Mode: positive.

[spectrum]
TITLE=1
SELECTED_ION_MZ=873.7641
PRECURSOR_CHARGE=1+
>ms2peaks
67.0546;65 (C5H7+)
68.0578;12
69.0702;31 (C5H9+)
79.0545;13 (C6H7+)
81.0702;100 (C6H9+)
82.0733;36
83.0858;46 (C6H11+)
84.0891;12
91.9527;25
93.0704;20 (C7H9+)
95.0860;91 (C7H11+)
96.0892;35
97.1016;24 (C7H13+)
107.0860;21 (C8H11+)
109.1015;48 (C8H13+)
110.1053;23
121.1017;32 (C9H13+)
122.1051;15
123.1174;37 (C9H15+)
124.1205;12
135.1178;36 (C10H15+)
136.1207;14
137.1328;18 (C10H17+)
147.1172;14 (C11H15+)
149.1332;18 (C11H17+)
161.1335;12 (C12H17+)
263.2377;17 (C18H31O+)
264.2421;20
265.2458;11
573.4824;19 (C32H65N2O6+)
574.4914;52
575.4973;89
576.4998;79 (C36H66NO4+)
600.5099;28
601.5125;47 (C38H67NO4+•)
602.5138;48 (C38H68NO4+)
Call: The ion is C54H101N2O6+. Another ion of the same compound would help confirm this. Observed at 1190 s. CE 27.5.

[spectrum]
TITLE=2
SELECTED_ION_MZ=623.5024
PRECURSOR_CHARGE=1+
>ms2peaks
55.0547;20 (C4H7+)
57.0703;9 (C4H9+)
67.0546;90 (C5H7+)
69.0702;36 (C5H9+)
79.0545;28 (C6H7+)
81.0703;100 (C6H9+)
83.0857;23 (C6H11+)
91.0546;40 (C7H7+)
91.9500;30
93.0704;48 (C7H9+)
95.0859;84 (C7H11+)
97.0654;13 (C6H9O+)
97.1017;14 (C7H13+)
105.0703;36 (C8H9+)
107.0860;30 (C8H11+)
109.1016;38 (C8H13+)
117.0704;16 (C9H9+)
119.0860;43 (C9H11+)
121.1017;36 (C9H13+)
123.1174;25 (C9H15+)
131.0860;14 (C10H11+)
133.1016;35 (C10H13+)
135.1175;23 (C10H15+)
137.1333;12 (C10H17+)
145.1019;8 (C11H13+)
147.1172;25 (C11H15+)
157.1014;8 (C12H13+)
161.1331;18 (C12H17+)
163.1488;14 (C12H19+)
175.1485;9 (C13H19+)
185.1329;10 (C14H17+)
203.1803;17 (C15H23+)
263.2397;9 (C18H31O+)
269.2265;13 (C20H29+)
337.2749;57 (C21H37O3+)
623.5076;19 (C41H67O4+ (precursor))
Call: The ion is C41H67O4+. Likely class: Glycerolipids. Observed at 1179 s. CE 27.5.

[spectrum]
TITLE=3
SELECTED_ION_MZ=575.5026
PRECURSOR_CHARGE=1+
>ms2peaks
55.0547;15 (C4H7+)
57.0704;60 (C4H9+)
65.0362;4
67.0546;63 (C5H7+)
69.0703;31 (C5H9+)
71.0859;58 (C5H11+)
79.0546;12 (C6H7+)
81.0702;100 (C6H9+)
83.0859;44 (C6H11+)
85.1017;38 (C6H13+)
91.0545;5 (C7H7+)
91.9499;7
93.0702;17 (C7H9+)
95.0859;99 (C7H11+)
97.0653;5 (C6H9O+)
97.1017;29 (C7H13+)
107.0862;12 (C8H11+)
109.1017;71 (C8H13+)
111.1174;10 (C8H15+)
119.0859;6 (C9H11+)
121.1013;19 (C9H13+)
123.1174;38 (C9H15+)
133.1017;7 (C10H13+)
135.1174;17 (C10H15+)
137.1329;14 (C10H17+)
147.1176;5 (C11H15+)
149.1330;13 (C11H17+)
151.1485;8 (C11H19+)
161.1334;10 (C12H17+)
163.1490;6 (C12H19+)
175.1495;5 (C13H19+)
239.2383;15 (C16H31O+)
245.2286;5 (C18H29+)
263.2383;13 (C18H31O+)
313.2768;5 (C19H37O3+)
575.5052;74 (C37H67O4+ (precursor))
Call: The ion is C37H67O4+. Likely class: Glycerolipids. Observed at 1179 s. CE 27.5.

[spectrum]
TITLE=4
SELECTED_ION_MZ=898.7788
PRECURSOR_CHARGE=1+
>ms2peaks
67.0546;50 (C5H7+)
68.0580;9
69.0703;15 (C5H9+)
79.0545;11 (C6H7+)
81.0702;77 (C6H9+)
82.0736;16
83.0858;19 (C6H11+)
91.0545;7 (C7H7+)
93.0703;20 (C7H9+)
95.0859;69 (C7H11+)
96.0891;16
97.1015;12 (C7H13+)
105.0704;8 (C8H9+)
107.0860;15 (C8H11+)
109.1017;39 (C8H13+)
110.1051;11
119.0859;8 (C9H11+)
121.1017;19 (C9H13+)
123.1173;28 (C9H15+)
124.1206;8
133.1017;13 (C10H13+)
135.1173;13 (C10H15+)
137.1331;12 (C10H17+)
147.1174;10 (C11H15+)
149.1333;11 (C11H17+)
161.1333;13 (C12H17+)
163.1490;10 (C12H19+)
175.1487;9 (C13H19+)
245.2270;8 (C18H29+)
246.2305;7
263.2380;21 (C18H31O+)
264.2415;17
338.2778;6
599.5054;25 (C39H67O4+)
600.5093;83 (C39H68O4+•)
601.5125;100 (C38H67NO4+•)
Call: The ion is C57H104NO6+. Likely class: Glycerolipids. Observed at 1188 s. CE 27.5.

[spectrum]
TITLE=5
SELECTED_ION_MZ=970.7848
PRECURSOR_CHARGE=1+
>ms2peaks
69.0702;30 (C5H9+)
79.0546;40 (C6H7+)
81.0703;91 (C6H9+)
83.0861;19 (C6H11+)
91.0546;75 (C7H7+)
91.9514;26
93.0704;61 (C7H9+)
95.0860;100 (C7H11+)
97.0657;14 (C6H9O+)
97.1021;18 (C7H13+)
105.0703;56 (C8H9+)
107.0859;44 (C8H11+)
109.1016;39 (C8H13+)
117.0702;34 (C9H9+)
119.0862;64 (C9H11+)
121.1015;56 (C9H13+)
123.1174;23 (C9H15+)
131.0862;36 (C10H11+)
133.1017;61 (C10H13+)
135.1174;28 (C10H15+)
145.1016;27 (C11H13+)
147.1175;33 (C11H15+)
149.1337;21 (C11H17+)
157.1021;16 (C12H13+)
161.1337;20 (C12H17+)
163.1495;15 (C12H19+)
171.1182;16 (C13H15+)
175.1494;18 (C13H19+)
189.1653;15 (C14H21+)
199.1503;14
201.1658;19 (C15H21+)
203.1803;56 (C15H23+)
269.2289;19 (C20H29+)
337.2751;69 (C21H37O3+)
623.5073;29 (C41H67O4+)
649.5218;47 (C43H69O4+)
Call: Ion formula probably C63H104NO6+. Observed at 1182 s. CE 27.5.

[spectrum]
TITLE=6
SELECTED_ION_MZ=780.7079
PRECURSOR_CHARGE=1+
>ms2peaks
57.0705;56 (C4H9+)
67.0547;24 (C5H7+)
69.0702;30 (C5H9+)
71.0859;52 (C5H11+)
81.0703;52 (C6H9+)
83.0859;52 (C6H11+)
85.1015;39 (C6H13+)
91.9495;17
95.0860;100 (C7H11+)
97.1017;30 (C7H13+)
109.1017;66 (C8H13+)
111.1173;25 (C8H15+)
121.1015;19 (C9H13+)
123.1174;26 (C9H15+)
135.1175;19 (C10H15+)
137.1329;13 (C10H17+)
149.1329;10 (C11H17+)
169.1590;8 (C11H21O+)
183.1753;36 (C12H23O+)
211.2068;16 (C14H27O+)
225.2221;11 (C15H29O+)
239.2368;9 (C16H31O+)
251.2378;8 (C17H31O+)
257.2120;9 (C15H29O3+)
265.2540;16 (C18H33O+)
439.3786;10 (C27H51O4+)
467.4087;9 (C29H55O4+)
481.4271;68 (C30H57O4+)
493.4297;9 (C31H57O4+)
495.4422;45 (C31H59O4+)
507.4434;58 (C32H59O4+)
509.4587;27 (C32H61O4+)
521.4584;53 (C33H61O4+)
535.4756;51 (C34H63O4+)
549.4880;12 (C35H65O4+)
563.5058;84 (C36H67O4+)
Call: Lipid: TG 45:1 (C48H90O6, [M+NH4]+). Observed at 1196 s. CE 27.5.

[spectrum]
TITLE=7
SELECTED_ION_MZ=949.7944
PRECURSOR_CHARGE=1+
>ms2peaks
67.0546;83 (C5H7+)
68.0579;15
69.0702;32 (C5H9+)
79.0546;35 (C6H7+)
81.0702;100 (C6H9+)
82.0736;36
83.0859;22 (C6H11+)
91.0545;46 (C7H7+)
91.9541;20
93.0703;51 (C7H9+)
95.0859;96 (C7H11+)
96.0892;23
97.1017;15 (C7H13+)
105.0702;28 (C8H9+)
107.0860;28 (C8H11+)
109.1016;43 (C8H13+)
117.0704;21 (C9H9+)
119.0860;31 (C9H11+)
121.1016;38 (C9H13+)
122.1052;16
123.1173;23 (C9H15+)
131.0860;21 (C10H11+)
133.1014;36 (C10H13+)
134.1053;15
135.1173;24 (C10H15+)
175.1494;18 (C13H19+)
203.1803;18 (C15H23+)
337.2741;15 (C21H37O3+)
338.2787;25
601.5121;33 (C41H65N2O+)
602.5134;18 (C38H68NO4+)
621.4841;26 (C36H65N2O6+)
628.5276;15 (C44H68O2+•)
645.4819;24 (C38H65N2O6+)
651.5221;20 (C42H69NO4+•)
693.4842;22
Call: The ion is C60H105N2O6+. Another ion of the same compound would help confirm this. Observed at 1190 s. CE 27.5.

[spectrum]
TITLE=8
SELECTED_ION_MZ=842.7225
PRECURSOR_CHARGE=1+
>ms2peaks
67.0546;24 (C5H7+)
69.0704;23 (C5H9+)
71.0858;40 (C5H11+)
79.0545;9 (C6H7+)
81.0703;42 (C6H9+)
83.0858;28 (C6H11+)
85.1015;36 (C6H13+)
91.0547;14 (C7H7+)
91.9533;21
93.0706;19 (C7H9+)
95.0859;67 (C7H11+)
97.1015;26 (C7H13+)
105.0704;11 (C8H9+)
107.0859;8 (C8H11+)
109.1017;45 (C8H13+)
111.1177;8 (C8H15+)
117.0708;8 (C9H9+)
119.0861;15 (C9H11+)
121.1021;11 (C9H13+)
123.1170;23 (C9H15+)
131.0861;10 (C10H11+)
133.1018;14 (C10H13+)
135.1177;14 (C10H15+)
145.1022;10 (C11H13+)
183.1755;24 (C12H23O+)
203.1813;8 (C15H23+)
211.2066;9 (C14H27O+)
215.1800;7 (C16H23+)
239.2375;12 (C16H31O+)
285.2429;10 (C17H33O3+)
295.2419;10 (C22H31+)
495.4434;100 (C31H59O4+)
519.4440;9 (C33H59O4+)
569.4562;19 (C37H61O4+)
575.5067;24 (C37H67O4+)
625.5214;11 (C41H69O4+)
Call: [M+NH4]+ of TG 50:5, C53H92O6 (rule-based lipid annotation). Observed at 1182 s. CE 27.5.

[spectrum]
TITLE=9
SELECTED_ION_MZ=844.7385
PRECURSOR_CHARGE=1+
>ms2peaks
67.0546;25 (C5H7+)
69.0703;16 (C5H9+)
71.0859;16 (C5H11+)
79.0545;8 (C6H7+)
81.0702;46 (C6H9+)
83.0858;14 (C6H11+)
85.1015;13 (C6H13+)
91.0546;4
91.9514;9
93.0702;10 (C7H9+)
95.0859;52 (C7H11+)
97.1015;11 (C7H13+)
105.0706;5 (C8H9+)
107.0860;8 (C8H11+)
109.1017;33 (C8H13+)
111.1176;9 (C8H15+)
119.0860;5 (C9H11+)
121.1017;17 (C9H13+)
123.1174;25 (C9H15+)
133.1018;7 (C10H13+)
135.1174;13 (C10H15+)
137.1329;12 (C10H17+)
147.1174;6 (C11H15+)
149.1333;9 (C11H17+)
151.1482;3
161.1332;6 (C12H17+)
163.1488;6 (C12H19+)
175.1486;6 (C13H19+)
211.2061;14 (C14H27O+)
245.2272;7 (C18H29+)
263.2378;19 (C18H31O+)
319.2635;4 (C21H35O2+)
337.2747;4
547.4739;100 (C35H63O4+)
573.4897;13 (C37H65O4+)
599.5055;45 (C39H67O4+)
Call: triacylglycerol; TG 50:4; C53H94O6; [M+NH4]+. Sum composition; the individual chains are not resolved. Observed at 1187 s. CE 27.5.

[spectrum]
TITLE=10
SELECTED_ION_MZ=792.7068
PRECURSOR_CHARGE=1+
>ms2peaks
57.0704;47 (C4H9+)
67.0546;33 (C5H7+)
69.0703;32 (C5H9+)
71.0859;55 (C5H11+)
81.0703;53 (C6H9+)
83.0858;40 (C6H11+)
85.1016;28 (C6H13+)
91.9500;29
95.0861;78 (C7H11+)
97.1015;35 (C7H13+)
109.1018;65 (C8H13+)
111.1178;11 (C8H15+)
121.1016;16 (C9H13+)
123.1178;24 (C9H15+)
133.1016;9 (C10H13+)
135.1176;14 (C10H15+)
137.1328;14 (C10H17+)
149.1331;15 (C11H17+)
175.1490;8 (C13H19+)
183.1754;23 (C12H23O+)
190.1193;8
209.1900;8 (C14H25O+)
211.2063;16 (C14H27O+)
226.8252;8
239.2376;12 (C16H31O+)
263.2381;15 (C18H31O+)
285.2453;7 (C17H33O3+)
311.2601;7 (C19H35O3+)
313.2726;10
493.4260;26 (C31H57O4+)
495.4431;100 (C31H59O4+)
519.4431;75 (C33H59O4+)
521.4572;25 (C33H61O4+)
523.4736;31 (C33H63O4+)
547.4717;29 (C35H63O4+)
575.5082;49 (C37H67O4+)
Call: Lipid: TG 46:2 (C49H90O6, [M+NH4]+). Observed at 1196 s. CE 27.5.

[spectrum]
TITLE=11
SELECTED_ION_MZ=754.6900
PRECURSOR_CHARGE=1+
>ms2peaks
57.0706;57 (C4H9+)
67.0550;16 (C5H7+)
69.0704;16 (C5H9+)
70.0159;11
71.0858;72 (C5H11+)
81.0706;47 (C6H9+)
83.0862;37 (C6H11+)
85.1019;38 (C6H13+)
91.9512;57
95.0859;85 (C7H11+)
97.1021;39 (C7H13+)
108.9037;11
109.1015;87 (C8H13+)
111.1179;26 (C8H15+)
123.1180;50 (C9H15+)
156.0553;15
183.1761;48 (C12H23O+)
211.2076;15 (C14H27O+)
439.3836;17
467.4131;54 (C29H55O4+)
481.4275;74 (C30H57O4+)
495.4425;80 (C31H59O4+)
509.4577;100 (C32H61O4+)
523.4745;16 (C33H63O4+)
537.4924;99 (C34H65O4+)
Call: [M+NH4]+ of TG 43:0, C46H88O6 (rule-based lipid annotation). Observed at 1185 s. CE 27.5.

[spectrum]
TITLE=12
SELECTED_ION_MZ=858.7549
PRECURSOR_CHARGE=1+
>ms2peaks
67.0547;17 (C5H7+)
69.0704;17 (C5H9+)
71.0859;9 (C5H11+)
79.0546;6 (C6H7+)
81.0702;41 (C6H9+)
83.0858;20 (C6H11+)
85.1017;4 (C6H13+)
91.9506;14
93.0704;10 (C7H9+)
95.0859;49 (C7H11+)
97.1015;15 (C7H13+)
107.0859;6 (C8H11+)
109.1018;22 (C8H13+)
111.1174;9 (C8H15+)
119.0860;4 (C9H11+)
121.1016;14 (C9H13+)
123.1174;19 (C9H15+)
133.1017;8 (C10H13+)
135.1173;12 (C10H15+)
137.1330;12 (C10H17+)
149.1332;7 (C11H17+)
151.1489;5 (C11H19+)
161.1329;5 (C12H17+)
163.1489;5 (C12H19+)
175.1499;4 (C13H19+)
177.1637;4 (C13H21+)
184.0741;10
237.2217;5 (C16H29O+)
245.2276;6 (C18H29+)
251.2383;4 (C17H31O+)
263.2376;16 (C18H31O+)
561.4039;6
561.4902;100 (C36H65O4+)
573.4919;22 (C37H65O4+)
587.5085;22 (C38H67O4+)
599.5074;29 (C39H67O4+)
Call: Lipid: TG 51:4 (C54H96O6, [M+NH4]+). Observed at 1196 s. CE 27.5.

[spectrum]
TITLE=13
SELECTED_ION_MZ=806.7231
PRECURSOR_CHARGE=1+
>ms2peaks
57.0704;39 (C4H9+)
67.0546;31 (C5H7+)
69.0703;37 (C5H9+)
71.0860;28 (C5H11+)
81.0703;64 (C6H9+)
83.0859;44 (C6H11+)
85.1014;17 (C6H13+)
91.9501;37
95.0860;91 (C7H11+)
97.1017;42 (C7H13+)
107.0861;12 (C8H11+)
109.1015;61 (C8H13+)
111.1171;13 (C8H15+)
121.1018;38 (C9H13+)
123.1172;24 (C9H15+)
135.1173;33 (C10H15+)
137.1327;15 (C10H17+)
149.1329;15 (C11H17+)
165.1647;8 (C12H21+)
183.1753;17 (C12H23O+)
184.0744;28
233.2264;11 (C17H29+)
251.2378;22 (C17H31O+)
265.2536;15 (C18H33O+)
370.9742;9
459.9999;9
507.4429;86 (C32H59O4+)
509.4614;13 (C32H61O4+)
521.4593;100 (C33H61O4+)
535.4753;74 (C34H63O4+)
548.4438;10 (C34H60O5+•)
561.4909;44 (C36H65O4+)
575.5026;23 (C37H67O4+)
589.5240;63 (C38H69O4+)
Call: [M+NH4]+ of TG 47:2, C50H92O6 (rule-based lipid annotation). Observed at 1190 s. CE 27.5.

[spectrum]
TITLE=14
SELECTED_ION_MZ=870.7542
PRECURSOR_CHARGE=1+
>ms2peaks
67.0546;29 (C5H7+)
69.0702;16 (C5H9+)
79.0546;6 (C6H7+)
81.0702;57 (C6H9+)
83.0859;24 (C6H11+)
91.9528;8
93.0704;13 (C7H9+)
95.0859;46 (C7H11+)
97.0654;4 (C6H9O+)
97.1015;13 (C7H13+)
99.0808;5 (C6H11O+)
105.0703;5 (C8H9+)
107.0857;13 (C8H11+)
109.1016;26 (C8H13+)
111.0810;5 (C7H11O+)
111.1174;4 (C8H15+)
119.0863;5 (C9H11+)
121.1017;23 (C9H13+)
123.1175;19 (C9H15+)
133.1016;7 (C10H13+)
135.1172;24 (C10H15+)
137.1331;11 (C10H17+)
147.1175;7 (C11H15+)
149.1334;11 (C11H17+)
153.1278;4 (C10H17O+)
161.1333;7 (C12H17+)
163.1488;8 (C12H19+)
175.1487;5 (C13H19+)
219.2116;6 (C16H27+)
237.2218;9 (C16H29O+)
245.2280;8 (C18H29+)
263.2378;22 (C18H31O+)
311.2585;7 (C19H35O3+)
337.2752;9 (C21H37O3+)
573.4897;100 (C37H65O4+)
599.5052;50 (C39H67O4+)
Call: [M+NH4]+ of TG 52:5, C55H96O6 (rule-based lipid annotation). Observed at 1187 s. CE 27.5.

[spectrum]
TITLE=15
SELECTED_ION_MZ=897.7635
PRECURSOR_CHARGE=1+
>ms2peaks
67.0546;57 (C5H7+)
69.0702;27 (C5H9+)
71.0860;29 (C5H11+)
79.0545;19 (C6H7+)
81.0702;86 (C6H9+)
82.0735;21
83.0860;31 (C6H11+)
85.1015;21 (C6H13+)
91.0548;26 (C7H7+)
91.9505;42
93.0703;38 (C7H9+)
94.0736;23
95.0861;100 (C7H11+)
96.0895;26
97.1017;22 (C7H13+)
105.0705;25 (C8H9+)
107.0856;16 (C8H11+)
109.1017;51 (C8H13+)
110.1051;21
117.0706;18 (C9H9+)
119.0859;26 (C9H11+)
121.1017;29 (C9H13+)
123.1175;32 (C9H15+)
131.0860;21 (C10H11+)
132.0895;19
135.1171;27 (C10H15+)
145.1020;18 (C11H13+)
161.1338;18 (C12H17+)
201.1646;20 (C15H21+)
202.1685;20
314.2803;16
575.4940;25 (C36H65NO4+•)
576.5040;38
577.5128;33 (C39H65N2O+)
600.5010;17 (C38H66NO4+)
897.7635;65 (C56H101N2O6+ (precursor))
Call: The ion is C56H101N2O6+. Another ion of the same compound would help confirm this. Observed at 1185 s. CE 27.5.

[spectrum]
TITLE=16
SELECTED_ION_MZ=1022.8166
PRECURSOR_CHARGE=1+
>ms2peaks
79.0545;50 (C6H7+)
81.0702;100 (C6H9+)
83.0859;28 (C6H11+)
91.0546;89 (C7H7+)
91.9507;53
93.0703;62 (C7H9+)
95.0859;90 (C7H11+)
105.0703;60 (C8H9+)
107.0860;43 (C8H11+)
109.1017;44 (C8H13+)
117.0703;43 (C9H9+)
119.0861;63 (C9H11+)
121.1020;44 (C9H13+)
123.1176;13 (C9H15+)
129.0703;19 (C10H9+)
131.0860;55 (C10H11+)
133.1017;53 (C10H13+)
135.1174;34 (C10H15+)
143.0857;28 (C11H11+)
145.1019;49 (C11H13+)
147.1178;26 (C11H15+)
149.1329;24 (C11H17+)
157.1020;29 (C12H13+)
159.1178;29 (C12H15+)
161.1333;23 (C12H17+)
171.1172;30 (C13H15+)
173.1335;18 (C13H17+)
175.1488;14 (C13H19+)
185.1342;16 (C14H17+)
201.1642;15 (C15H21+)
203.1801;25 (C15H23+)
337.2748;14 (C21H37O3+)
339.2907;17 (C21H39O3+)
649.5184;18 (C43H69O4+)
675.5370;13 (C45H71O4+)
677.5495;25 (C45H73O4+)
Call: Ion formula probably C67H108NO6+. Observed at 1193 s. CE 27.5.

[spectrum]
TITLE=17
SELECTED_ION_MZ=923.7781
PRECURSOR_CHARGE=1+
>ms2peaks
67.0546;63 (C5H7+)
68.0580;17
69.0702;25 (C5H9+)
79.0545;28 (C6H7+)
81.0702;100 (C6H9+)
82.0736;31
83.0857;20 (C6H11+)
91.0546;34 (C7H7+)
93.0703;37 (C7H9+)
95.0859;81 (C7H11+)
96.0892;34
105.0704;30 (C8H9+)
107.0859;29 (C8H11+)
109.1016;42 (C8H13+)
119.0860;37 (C9H11+)
121.1016;34 (C9H13+)
123.1171;26 (C9H15+)
124.1206;17
131.0860;15 (C10H11+)
133.1018;37 (C10H13+)
134.1049;19
135.1176;21 (C10H15+)
147.1174;21 (C11H15+)
161.1329;17 (C12H17+)
203.1804;31 (C15H23+)
204.1837;30
263.2383;14 (C18H31O+)
270.2303;15
337.2740;23 (C21H37O3+)
338.2780;39
339.2809;22 (C23H35N2+)
600.5085;34
601.5125;53 (C38H67NO4+•)
602.5148;37 (C38H68NO4+)
625.5103;18 (C40H67NO4+•)
626.5137;15 (C40H68NO4+)
Call: The ion is C58H103N2O6+. Another ion of the same compound would help confirm this. Observed at 1179 s. CE 27.5.

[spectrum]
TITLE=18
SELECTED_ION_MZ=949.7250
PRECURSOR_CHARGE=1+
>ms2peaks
67.0547;13 (C5H7+)
69.0705;7 (C5H9+)
71.0862;5 (C5H11+)
79.0548;8 (C6H7+)
81.0702;22 (C6H9+)
83.0862;5 (C6H11+)
91.0549;8 (C7H7+)
91.9471;5
91.9523;14
93.0702;13 (C7H9+)
95.0859;19 (C7H11+)
105.0711;9 (C8H9+)
107.0866;8 (C8H11+)
109.1022;12 (C8H13+)
117.0706;4 (C9H9+)
119.0866;10 (C9H11+)
121.1027;10 (C9H13+)
123.1180;6 (C9H15+)
131.0869;9 (C10H11+)
133.1024;6 (C10H13+)
134.1055;5
135.1180;5 (C10H15+)
147.1177;4 (C11H15+)
175.1497;4 (C13H19+)
203.1814;5 (C15H23+)
313.2758;5 (C19H37O3+)
351.2324;7
542.4053;4
599.5061;11
621.4882;24
623.5103;10
627.5322;5 (C39H72NaO4+)
628.5380;4
645.4857;21
693.4886;18 (C45H66NaO4+)
949.7313;100 (C61H98NaO6+ (precursor))
Call: Ion formula probably C61H98NaO6+. Observed at 1185 s. CE 27.5.

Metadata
Instrument: Thermo Q Exactive Orbitrap
Study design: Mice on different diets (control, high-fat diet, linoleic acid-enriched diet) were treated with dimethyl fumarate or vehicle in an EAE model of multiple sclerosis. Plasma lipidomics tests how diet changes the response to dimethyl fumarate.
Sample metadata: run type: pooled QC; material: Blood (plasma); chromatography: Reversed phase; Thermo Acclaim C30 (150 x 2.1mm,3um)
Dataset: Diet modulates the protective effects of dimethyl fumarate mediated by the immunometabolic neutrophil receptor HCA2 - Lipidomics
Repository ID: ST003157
